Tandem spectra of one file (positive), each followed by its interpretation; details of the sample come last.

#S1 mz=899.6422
**LARGE (15-100%)** 414.300 [C26H40NO3+],432.310 [C26H42NO4+],433.313,450.320 [C26H44NO5+],451.324,583.257,899.634 [C52H87N2O10+ (precursor)]
**SMALL (0-15%)** 87.080,89.059,101.060,103.075 [C5H11O2+],129.090,133.085,147.101 [C7H15O3+],191.127,301.114,415.303,434.317,452.330,584.263,897.622,897.876
Composition C52H87N2O10+; not identified further. Class: Steroids and steroid derivatives. Estimated probability 1.00. Retention 258 s. Energy setting: 20.

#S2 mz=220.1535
**LARGE (15-100%)** 121.101 [C9H13+ (CH9NO4 lost)],139.111 [C9H15O+ (CH7NO3 lost)],185.118 [C10H17O3+ (H2O + NH3 lost)],203.126 [C10H19O4+ (NH3 lost)]
C10H22NO4+; most likely C10H18O4 as [M+NH4]+. No structure assigned. Estimated probability 0.98. Retention 235 s. Energy setting: 20.
Structure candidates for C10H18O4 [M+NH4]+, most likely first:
  Sebacic acid, O=C(O)CCCCCCCCC(=O)O 10%
  not listed 90%

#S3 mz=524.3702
**LARGE (15-100%)** 104.107 [C5H14NO+],184.072 [C5H15NO4P+],522.356,524.371 [C26H55NO7P+ (precursor)]
**SMALL (0-15%)** 105.110,185.076,506.362
Composition C26H55NO7P+; not identified further. Class: Glycerophospholipids. Estimated probability 1.00. Retention 264 s. Energy setting: 20.

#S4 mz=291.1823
**LARGE (15-100%)** 95.086 [C7H11+],123.080 [C8H11O+],151.074 [C9H11O2+],169.085,187.096 [C9H15O4+]
**SMALL (0-15%)** 81.070 [C6H9+],105.070 [C8H9+],141.090 [C8H13O2+],255.158 [C14H23O4+ (2 H2O lost)]
C14H27O6+; most likely C14H26O6 as [M+H]+. No structure assigned. Estimated probability 0.99. Retention 177 s. Energy setting: 20.

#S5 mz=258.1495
**LARGE (15-100%)** 157.100 [C12H13+],258.148 [C16H20NO2+ (precursor)]
**SMALL (0-15%)** 89.059,119.085 [C9H11+],145.101 [C11H13+],152.071 [C8H10NO2+],184.111 [C13H14N+ (C3H6O2 lost)],186.127 [C13H16N+ (C3H4O2 lost)],187.133,198.127 [C14H16N+ (C2H4O2 lost)],199.135,200.138,201.090 [C13H13O2+ (C3H7N lost)],212.143 [C15H18N+ (CH2O2 lost)],213.149,214.159 [C15H20N+ (CO2 lost)]
Composition C16H20NO2+; not identified further. Estimated probability 0.97. Retention 255 s. Energy setting: 20.

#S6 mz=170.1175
**LARGE (15-100%)** 93.069 [C7H9+ (C2H7NO2 lost)],107.085 [C8H11+ (CH5NO2 lost)],114.092 [C6H12NO+ (C3H4O lost)],123.091,153.091 [C9H13O2+ (NH3 lost)]
Composition C9H16NO2+; not identified further. Estimated probability 0.97. Retention 238 s. Energy setting: 20.

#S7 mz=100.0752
**LARGE (15-100%)** 100.076 [C5H10NO+ (precursor)]
**SMALL (0-15%)** 72.044 [C3H6NO+ (C2H4 lost)],72.081 [C4H10N+ (CO lost)],82.065 [C5H8N+ (H2O lost)],83.049 [C5H7O+ (NH3 lost)],83.068
Composition C5H10NO+; not identified further. Estimated probability 1.00. Retention 210 s. Energy setting: 20.

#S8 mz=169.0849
**LARGE (15-100%)** 67.054 [C5H7+],95.085 [C7H11+ (C2H2O3 lost)],109.101,123.080 [C8H11O+ (CH2O2 lost)]
Composition C9H13O3+; not identified further. Estimated probability 0.95. Retention 170 s. Energy setting: 20.

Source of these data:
Source: Homo sapiens
Instrument: Bruker Impact II QqTOF
Preparation in this study: Serum extracted with methanol and methyl tert-butyl ether, polar phase reconstituted in acetonitrile/water; HILIC (SeQuant ZIC-pHILIC) LC-MS/MS on Bruker Impact II QqTOF, data-dependent acquisition, positive mode.
Material: serum
Clinical group: decompensated NAFLD-related cirrhosis
Method: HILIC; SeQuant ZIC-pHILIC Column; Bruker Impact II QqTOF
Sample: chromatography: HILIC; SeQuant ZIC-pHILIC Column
Study: Cirrhosis-related metabolomics study
Repository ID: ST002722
